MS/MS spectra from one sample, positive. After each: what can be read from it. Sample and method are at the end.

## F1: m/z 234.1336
[82.0657, 79] (C5H8N+); [83.0497, 999] (C5H7O+); [84.0450, 154] (C4H6NO+); [86.0606, 198] (C4H8NO+); [87.0445, 53] (C4H7O2+); [97.0651, 69] (C6H9O+); [98.0607, 74] (C5H8NO+); [99.0445, 69] (C5H7O2+); [100.0761, 138] (C5H10NO+); [101.0602, 121] (C5H9O2+); [102.0555, 51] (C4H8NO2+); [110.0604, 669] (C6H8NO+); [111.0444, 785] (C6H7O2+); [113.0602, 30]; [114.0553, 143] (C5H8NO2+); [115.0753, 50] (C6H11O2+); [116.0709, 74] (C5H10NO2+); [124.0758, 80] (C7H10NO+); [125.0599, 186] (C7H9O2+); [126.0551, 141] (C6H8NO2+); [128.0707, 902] (C6H10NO2+); [129.0547, 125] (C6H9O3+); [140.0705, 55] (C7H10NO2+); [142.0500, 31]; [142.0863, 249] (C7H12NO2+); [143.0703, 227] (C7H11O3+); [152.0706, 450] (C8H10NO2+); [160.0971, 100] (C7H14NO3+); [170.0812, 508] (C8H12NO3+); [174.1283, 44]; [184.0969, 247] (C9H14NO3+); [188.1075, 32]; [202.1073, 553] (C9H16NO4+); [216.1013, 67]; [216.1395, 34]
Result: Ion formula probably C10H20NO5+. (p = 0.84). RT 2.4 min.

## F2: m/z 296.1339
[81.0341, 94] (C5H5O+); [85.0289, 49] (C4H5O2+); [97.0289, 728] (C5H5O2+); [99.0445, 157] (C5H7O2+); [103.0394, 108] (C4H7O3+); [109.0287, 164] (C6H5O2+); [127.0391, 599] (C6H7O3+); [129.0547, 56] (C6H9O3+); [139.0390, 54] (C7H7O3+); [141.0547, 74] (C7H9O3+); [145.0495, 73] (C6H9O4+); [169.0495, 115] (C8H9O4+); [187.0601, 999] (C8H11O5+); [219.0863, 290] (C9H15O6+); [229.0707, 63] (C10H13O6+); [246.0968, 41]; [247.0811, 110] (C10H15O7+); [264.1074, 46]; [296.1352, 71] (C11H22NO8+ precursor)
Result: Ion C11H22NO8+, likely [M+NH4]+ of C11H18O8; structure open. (p = 0.98). RT 2.3 min.

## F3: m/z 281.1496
[85.0290, 14] (C4H5O2+); [97.0288, 21] (C5H5O2+); [111.0445, 21] (C6H7O2+); [124.0760, 39] (C7H10NO+); [127.0394, 29] (C6H7O3+); [145.1013, 15] (C11H13+); [147.0807, 17] (C10H11O+); [147.0920, 16] (C9H11N2+); [161.0966, 15] (C11H13O+); [162.0919, 14] (C10H12NO+); [168.0657, 15] (C8H10NO3+); [176.1075, 21] (C11H14NO+); [190.0863, 18] (C11H12NO2+); [192.1020, 16] (C11H14NO2+); [193.0974, 14] (C10H13N2O2+); [193.1338, 20] (C11H17N2O+); [194.1182, 16] (C11H16NO2+); [207.1141, 35] (C11H15N2O2+); [218.0816, 16] (C12H12NO3+); [219.1489, 15] (C13H19N2O+); [221.0958, 26]; [221.1307, 21]; [231.1126, 14] (C13H15N2O2+); [235.1103, 37]; [235.1456, 16] (C13H19N2O2+); [236.0918, 24] (C12H14NO4+); [237.1221, 22]; [245.1291, 144] (C14H17N2O2+); [246.0771, 14]; [249.0877, 30]; [249.1226, 44]; [263.1036, 72]; [263.1397, 213] (C14H19N2O3+); [264.0849, 22]; [264.1248, 20] (C14H18NO4+); [281.1508, 999] (C14H21N2O4+ precursor)
Result: The ion is C14H21N2O4+. (p = 0.91). RT 2.2 min.

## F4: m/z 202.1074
[75.0448, 70] (C3H7O2+); [82.0658, 190] (C5H8N+); [83.0498, 699] (C5H7O+); [84.0450, 470] (C4H6NO+); [86.0606, 213] (C4H8NO+); [87.0445, 57] (C4H7O2+); [90.0554, 66] (C3H8NO2+); [95.0498, 64] (C6H7O+); [95.0608, 106]; [96.0812, 48] (C6H10N+); [97.0653, 160] (C6H9O+); [98.0605, 164] (C5H8NO+); [99.0445, 186] (C5H7O2+); [100.0761, 212] (C5H10NO+); [101.0601, 111] (C5H9O2+); [110.0604, 607] (C6H8NO+); [111.0443, 643] (C6H7O2+); [111.0556, 199]; [113.0599, 60]; [114.0553, 107] (C5H8NO2+); [115.0758, 56] (C6H11O2+); [124.0759, 192] (C7H10NO+); [125.0599, 447] (C7H9O2+); [126.0551, 261] (C6H8NO2+); [128.0708, 999] (C6H10NO2+); [129.0549, 54] (C6H9O3+); [140.0705, 82] (C7H10NO2+); [142.0495, 49] (C6H8NO3+); [142.0863, 559] (C7H12NO2+); [143.0704, 102] (C7H11O3+); [152.0706, 371] (C8H10NO2+); [160.0968, 58] (C7H14NO3+); [166.0863, 68] (C9H12NO2+); [170.0812, 387] (C8H12NO3+); [184.0970, 166] (C9H14NO3+); [202.1070, 300] (C9H16NO4+ precursor)
Result: The ion is C9H16NO4+. May be an in-source fragment. (p = 1.00). RT 2.3 min.

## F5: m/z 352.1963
[82.0656, 55] (C5H8N+); [83.0498, 86] (C5H7O+); [84.0450, 52] (C4H6NO+); [85.0291, 98] (C4H5O2+); [86.0606, 91] (C4H8NO+); [87.0447, 70] (C4H7O2+); [88.0763, 351] (C4H10NO+); [95.0496, 40] (C6H7O+); [96.0812, 43] (C6H10N+); [98.0605, 163] (C5H8NO+); [99.0445, 48] (C5H7O2+); [100.0763, 52] (C5H10NO+); [101.0601, 52] (C5H9O2+); [102.0552, 71] (C4H8NO2+); [110.0604, 57] (C6H8NO+); [111.0443, 94] (C6H7O2+); [112.0762, 67] (C6H10NO+); [113.0600, 45] (C6H9O2+); [114.0918, 68] (C6H12NO+); [118.0865, 147] (C5H12NO2+); [124.0762, 52] (C7H10NO+); [126.0551, 40] (C6H8NO2+); [128.0706, 45] (C6H10NO2+); [130.0865, 46] (C6H12NO2+); [132.1021, 114] (C6H14NO2+); [142.0865, 93] (C7H12NO2+); [143.0702, 42] (C7H11O3+); [144.1021, 176] (C7H14NO2+); [160.0969, 999] (C7H14NO3+); [174.1127, 244] (C8H16NO3+); [306.1364, 41]; [307.1264, 56]; [320.1703, 361] (C14H26NO7+); [334.0885, 51]; [334.1306, 103]; [335.1215, 144]
Result: Ion C15H30NO8+, likely [M+H]+ of C15H29NO8; structure open. (p = 0.96). RT 2.3 min.

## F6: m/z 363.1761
[95.0498, 42] (C6H7O+); [98.0607, 40]; [110.0602, 73] (C6H8NO+); [126.0556, 41] (C6H8NO2+); [128.0709, 48] (C6H10NO2+); [134.0602, 166] (C8H8NO+); [135.0442, 852] (C8H7O2+); [136.0397, 46] (C7H6NO2+); [138.0554, 35]; [149.0599, 44] (C9H9O2+); [151.0869, 36]; [152.0709, 68] (C8H10NO2+); [161.0705, 47] (C9H9N2O+); [162.0549, 79] (C9H8NO2+); [163.0388, 48] (C9H7O3+); [166.0866, 41] (C9H12NO2+); [167.0706, 92] (C9H11O3+); [167.0824, 49] (C8H11N2O2+); [168.0660, 44] (C8H10NO3+); [176.0707, 116] (C10H10NO2+); [177.0667, 61] (C9H9N2O2+); [180.0648, 58]; [193.0975, 156] (C10H13N2O2+); [194.0813, 290] (C10H12NO3+); [195.0652, 999] (C10H11O4+); [196.0604, 52] (C9H10NO4+); [203.0815, 52]; [235.1078, 276] (C12H15N2O3+); [236.0912, 107]; [253.1173, 81]; [254.1022, 400] (C12H16NO5+); [295.1288, 270] (C14H19N2O5+); [313.1397, 282] (C14H21N2O6+); [331.1540, 99]; [345.1033, 54]; [345.1434, 42]
Result: Ion C15H27N2O8+, likely [M+H]+ of C15H26N2O8; structure open. Likely class: Organooxygen compounds. (p = 0.97). RT 2.3 min.
Structure candidates for C15H26N2O8 [M+H]+, most likely first: COC(=O)C1(OC)CC(O)C(NC(C)=O)C(C(NC(C)=O)C(C)O)O1 (in silico) 14%; not listed 86%

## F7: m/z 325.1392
[87.0448, 75] (C4H7O2+); [95.0496, 47] (C6H7O+); [99.0445, 55] (C5H7O2+); [105.0703, 45] (C8H9+); [110.0606, 56] (C6H8NO+); [124.0759, 80] (C7H10NO+); [127.0392, 47] (C6H7O3+); [136.0759, 68] (C8H10NO+); [140.0702, 62] (C7H10NO2+); [152.0711, 45] (C8H10NO2+); [173.0964, 51] (C12H13O+); [208.0974, 57] (C11H14NO3+); [216.1021, 44] (C13H14NO2+); [218.1181, 59] (C13H16NO2+); [220.0965, 84] (C12H14NO3+); [233.1289, 44] (C13H17N2O2+); [234.1126, 53] (C13H16NO3+); [246.1135, 45] (C14H16NO3+); [247.1112, 72]; [248.0922, 48] (C13H14NO4+); [261.1225, 114]; [262.1068, 80]; [263.1383, 44]; [265.1184, 84] (C13H17N2O4+); [275.1025, 59] (C14H15N2O4+); [279.1338, 154] (C14H19N2O4+); [280.1186, 83] (C14H18NO5+); [289.1173, 105]; [290.1031, 84] (C15H16NO5+); [293.1140, 160] (C14H17N2O5+); [293.1507, 64]; [307.0917, 109]; [307.1292, 393] (C15H19N2O5+); [307.1667, 77]; [308.1106, 198]; [325.1400, 999] (C15H21N2O6+ precursor)
Result: The ion is C15H21N2O6+. (p = 0.99). RT 2.4 min.

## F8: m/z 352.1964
[82.0657, 47] (C5H8N+); [83.0496, 74] (C5H7O+); [84.0450, 70] (C4H6NO+); [84.0814, 75] (C5H10N+); [85.0288, 100] (C4H5O2+); [86.0607, 87] (C4H8NO+); [87.0446, 56] (C4H7O2+); [88.0762, 307] (C4H10NO+); [95.0496, 51] (C6H7O+); [98.0605, 422] (C5H8NO+); [99.0445, 52] (C5H7O2+); [100.0760, 96] (C5H10NO+); [101.0602, 51] (C5H9O2+); [102.0554, 118] (C4H8NO2+); [110.0604, 50] (C6H8NO+); [111.0444, 77] (C6H7O2+); [112.0760, 155] (C6H10NO+); [114.0917, 69] (C6H12NO+); [116.0709, 146] (C5H10NO2+); [118.0865, 999] (C5H12NO2+); [124.0755, 66] (C7H10NO+); [126.0551, 48] (C6H8NO2+); [128.0709, 49] (C6H10NO2+); [130.0865, 88] (C6H12NO2+); [132.1021, 127] (C6H14NO2+); [142.0863, 349] (C7H12NO2+); [144.1019, 106] (C7H14NO2+); [156.1023, 54] (C8H14NO2+); [160.0968, 825] (C7H14NO3+); [174.1126, 480] (C8H16NO3+); [307.1271, 53]; [320.1263, 47]; [320.1703, 303] (C14H26NO7+); [334.0949, 47]; [334.1331, 105]; [335.1224, 137]
Result: Ion C15H30NO8+, likely [M+H]+ of C15H29NO8; structure open. (p = 0.98). RT 2.2 min.

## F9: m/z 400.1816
[83.0498, 98] (C5H7O+); [85.0290, 229] (C4H5O2+); [87.0446, 127] (C4H7O2+); [95.0133, 47] (C5H3O2+); [97.0289, 73] (C5H5O2+); [99.0445, 133] (C5H7O2+); [111.0444, 165] (C6H7O2+); [113.0236, 139] (C5H5O3+); [117.0549, 41] (C5H9O3+); [125.0598, 39]; [127.0392, 162] (C6H7O3+); [129.0548, 41] (C6H9O3+); [131.0340, 102] (C5H7O4+); [145.0496, 126] (C6H9O4+); [155.0339, 999] (C7H7O4+); [169.0495, 175] (C8H9O4+); [171.0653, 31]; [173.0445, 309] (C7H9O5+); [187.0602, 83] (C8H11O5+); [191.0552, 32]; [205.0703, 53] (C8H13O6+); [365.1262, 30]
Result: Ion C15H30NO11+, likely [M+NH4]+ of C15H26O11; structure open. (p = 0.98). RT 2.3 min.

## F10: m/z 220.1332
[81.0339, 7] (C5H5O+); [83.0498, 16] (C5H7O+); [84.0451, 10] (C4H6NO+); [85.0289, 8] (C4H5O2+); [85.0653, 17] (C5H9O+); [88.0763, 19] (C4H10NO+); [97.0654, 8] (C6H9O+); [99.0443, 6] (C5H7O2+); [100.0397, 6] (C4H6NO2+); [107.0494, 5] (C7H7O+); [110.0604, 9] (C6H8NO+); [111.0444, 22] (C6H7O2+); [113.0600, 54] (C6H9O2+); [126.0549, 7] (C6H8NO2+); [128.0708, 23] (C6H10NO2+); [132.0809, 11] (C9H10N+); [132.1020, 15] (C6H14NO2+); [133.0890, 12] (C9H11N+•); [135.0440, 7] (C8H7O2+); [142.0495, 10]; [146.0965, 28] (C10H12N+); [160.0601, 5]; [160.0755, 5] (C10H10NO+); [160.1120, 17] (C11H14N+); [167.0704, 6]; [170.0811, 22]; [174.0915, 7] (C11H12NO+); [174.1269, 9]; [175.0870, 9]; [185.0805, 7]; [188.0915, 11]; [188.1073, 13] (C12H14NO+); [192.1009, 9]; [202.0854, 11]; [202.1225, 24] (C13H16NO+); [220.1332, 999] (C13H18NO2+ precursor)
Result: Ion C13H18NO2+, likely [M+H]+ of C13H17NO2; structure open. (p = 0.85). RT 2.3 min.
Structure candidates for C13H17NO2 [M+H]+, most likely first: Fuzanin D, Cc1cccnc1C=CC=CC(O)C(C)O 12%; not listed 88%

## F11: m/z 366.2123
[83.0498, 153] (C5H7O+); [84.0451, 42] (C4H6NO+); [84.0813, 58] (C5H10N+); [85.0290, 83] (C4H5O2+); [85.0654, 67] (C5H9O+); [86.0607, 42] (C4H8NO+); [88.0763, 78] (C4H10NO+); [97.0653, 53] (C6H9O+); [98.0604, 60] (C5H8NO+); [99.0446, 53] (C5H7O2+); [100.0761, 421] (C5H10NO+); [101.0600, 58] (C5H9O2+); [102.0918, 51] (C5H12NO+); [110.0605, 62] (C6H8NO+); [111.0444, 185] (C6H7O2+); [112.0760, 119] (C6H10NO+); [113.0600, 85] (C6H9O2+); [116.0710, 45] (C5H10NO2+); [126.0551, 63] (C6H8NO2+); [126.0917, 65] (C7H12NO+); [128.0707, 162] (C6H10NO2+); [129.0547, 58] (C6H9O3+); [138.0552, 60] (C7H8NO2+); [142.0862, 42] (C7H12NO2+); [146.0809, 49] (C6H12NO3+); [146.1174, 41] (C7H16NO2+); [156.1017, 60] (C8H14NO2+); [170.0813, 238] (C8H12NO3+); [174.1126, 999] (C8H16NO3+); [188.0918, 225] (C8H14NO4+); [188.1276, 56]; [316.1390, 43]; [334.1476, 41]; [334.1858, 70]; [348.1067, 45]; [349.1388, 53]
Result: Ion C16H32NO8+, likely [M+H]+ of C16H31NO8; structure open. Likely class: Organooxygen compounds. (p = 0.90). RT 2.3 min.

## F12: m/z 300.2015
[89.0603, 999] (C4H9O2+ from *CCOCCO); [133.0861, 590] (C6H13O3+ from *CCOCCOCCO); [177.1123, 167]; [195.1230, 37]; [239.1489, 41] (C10H23O6+ from *OCCOCCOCCOCCOCCO); [240.1586, 31]; [282.0974, 36]; [283.1751, 425] (C12H27O7+)
Result: Hexaethylene glycol, OCCOCCOCCOCCOCCOCCO; C12H26O7, [M+NH4]+. No standard was run. Likely class: Organooxygen compounds. (p = 0.94). RT 2.4 min.
Structure candidates for C12H26O7 [M+NH4]+, most likely first: Hexaethylene glycol, OCCOCCOCCOCCOCCOCCO 94%; not listed 6%

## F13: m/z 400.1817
[75.0448, 31]; [83.0497, 99] (C5H7O+); [85.0290, 229] (C4H5O2+); [87.0446, 138] (C4H7O2+); [95.0132, 42] (C5H3O2+); [97.0289, 91] (C5H5O2+); [99.0445, 192] (C5H7O2+); [101.0602, 40] (C5H9O2+); [111.0444, 192] (C6H7O2+); [113.0237, 145] (C5H5O3+); [115.0393, 46] (C5H7O3+); [117.0548, 36]; [123.0077, 39]; [125.0600, 46] (C7H9O2+); [127.0392, 257] (C6H7O3+); [129.0547, 59] (C6H9O3+); [131.0342, 94] (C5H7O4+); [141.0548, 54] (C7H9O3+); [143.0703, 37]; [145.0496, 143] (C6H9O4+); [155.0339, 999] (C7H7O4+); [159.0653, 35]; [169.0496, 379] (C8H9O4+); [173.0446, 296] (C7H9O5+); [187.0603, 161] (C8H11O5+); [191.0547, 31]; [205.0706, 77] (C8H13O6+); [347.1127, 49]; [365.0818, 52]; [365.1273, 54]; [383.0992, 35]; [383.1437, 37]
Result: Ion C15H30NO11+, likely [M+NH4]+ of C15H26O11; structure open. Likely class: Organooxygen compounds. (p = 0.99). RT 2.2 min.

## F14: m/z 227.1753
[79.0548, 28] (C6H7+); [93.0703, 8]; [96.0813, 224] (C6H10N+); [97.0653, 14] (C6H9O+); [109.0652, 7]; [113.1077, 42] (C6H13N2+); [114.0917, 140] (C6H12NO+); [115.0757, 10] (C6H11O2+); [121.0648, 7]; [139.0755, 8]; [149.0599, 8]; [163.0750, 8]; [167.0701, 11]; [168.0662, 7]; [181.0852, 9]; [182.0809, 7]; [195.1131, 8]; [209.0711, 7]; [209.1303, 10]; [209.1649, 229] (C12H21N2O+); [227.1754, 999] (C12H23N2O2+ precursor)
Result: The ion is C12H23N2O2+. (p = 1.00). RT 2.4 min.

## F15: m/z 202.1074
[75.0447, 44] (C3H7O2+); [82.0658, 122] (C5H8N+); [83.0497, 999] (C5H7O+); [84.0450, 341] (C4H6NO+); [86.0606, 200] (C4H8NO+); [87.0446, 46] (C4H7O2+); [97.0652, 116] (C6H9O+); [98.0605, 113] (C5H8NO+); [99.0444, 62] (C5H7O2+); [100.0761, 131] (C5H10NO+); [101.0602, 159] (C5H9O2+); [110.0604, 517] (C6H8NO+); [111.0444, 757] (C6H7O2+); [112.1125, 40] (C7H14N+); [114.0553, 141] (C5H8NO2+); [115.0756, 51] (C6H11O2+); [124.0758, 91] (C7H10NO+); [125.0599, 234] (C7H9O2+); [126.0552, 190] (C6H8NO2+); [128.0707, 972] (C6H10NO2+); [129.0547, 69] (C6H9O3+); [140.0706, 47] (C7H10NO2+); [142.0497, 44] (C6H8NO3+); [142.0863, 235] (C7H12NO2+); [143.0704, 114] (C7H11O3+); [152.0706, 298] (C8H10NO2+); [156.1019, 31]; [160.0969, 86] (C7H14NO3+); [170.0812, 390] (C8H12NO3+); [184.0968, 109] (C9H14NO3+); [202.1069, 198] (C9H16NO4+ precursor)
Result: The ion is C9H16NO4+. (p = 1.00). RT 2.4 min.

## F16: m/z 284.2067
[87.0445, 46] (C4H7O2+); [89.0603, 759] (C4H9O2+); [97.0289, 97] (C5H5O2+); [98.0605, 33]; [111.0446, 48] (C6H7O2+); [124.0758, 30]; [126.0664, 115]; [127.0392, 32]; [133.0860, 665] (C6H13O3+); [143.0341, 36]; [151.0969, 55] (C6H15O4+); [154.1226, 77] (C9H16NO+); [177.1123, 90]; [178.0866, 38]; [192.1018, 31]; [195.1238, 51] (C8H19O5+); [199.0479, 49]; [206.0806, 47]; [206.1178, 36]; [210.1492, 32]; [220.0975, 48]; [222.1131, 33]; [224.0922, 37]; [238.1057, 55]; [239.1490, 999] (C10H23O6+); [248.0913, 52]; [248.1645, 31]; [266.0666, 43]; [266.1025, 111]; [266.1402, 84]; [266.1746, 83]; [267.1347, 61]
Result: Ion C12H30NO6+, likely [M+NH4]+ of C12H26O6; structure open. (p = 0.90). RT 2.3 min.
Structure candidates for C12H26O6 [M+NH4]+, most likely first: 3,6,9,12,15-Pentaoxaheptadecan-1-ol, CCOCCOCCOCCOCCOCCO 41%; not listed 59%

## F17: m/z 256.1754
[89.0603, 999] (C4H9O2+ from *CCOCCO); [133.0861, 689] (C6H13O3+ from *CCOCCOCCO); [151.0966, 63] (C6H15O4+ from *OCCOCCOCCO); [177.1122, 86] (C8H17O4+ from *CCOCCOCCOCCO); [195.1228, 49] (C8H19O5+ from *OCCOCCOCCOCCO); [239.1490, 699] (C10H23O6+)
Result: pentaethylene glycol, OCCOCCOCCOCCOCCO; C10H22O6, [M+NH4]+. No standard was run. (p = 0.91). RT 2.3 min.
Structure candidates for C10H22O6 [M+NH4]+, most likely first: pentaethylene glycol, OCCOCCOCCOCCOCCO 91%; not listed 9%

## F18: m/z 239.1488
[89.0602, 999] (C4H9O2+); [133.0860, 431] (C6H13O3+); [151.0967, 36]; [177.1126, 33]; [221.1286, 35]
Result: The ion is C10H23O6+. Likely class: Organooxygen compounds. May be an in-source fragment. (p = 1.00). RT 2.3 min.

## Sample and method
Source given for the study: environmental samples
MS platform: Q Exactive
Study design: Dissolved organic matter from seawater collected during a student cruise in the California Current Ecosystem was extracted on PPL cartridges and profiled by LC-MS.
Extract: solid-phase extraction, PPL cartridge
Material: seawater dissolved organic matter
Setting: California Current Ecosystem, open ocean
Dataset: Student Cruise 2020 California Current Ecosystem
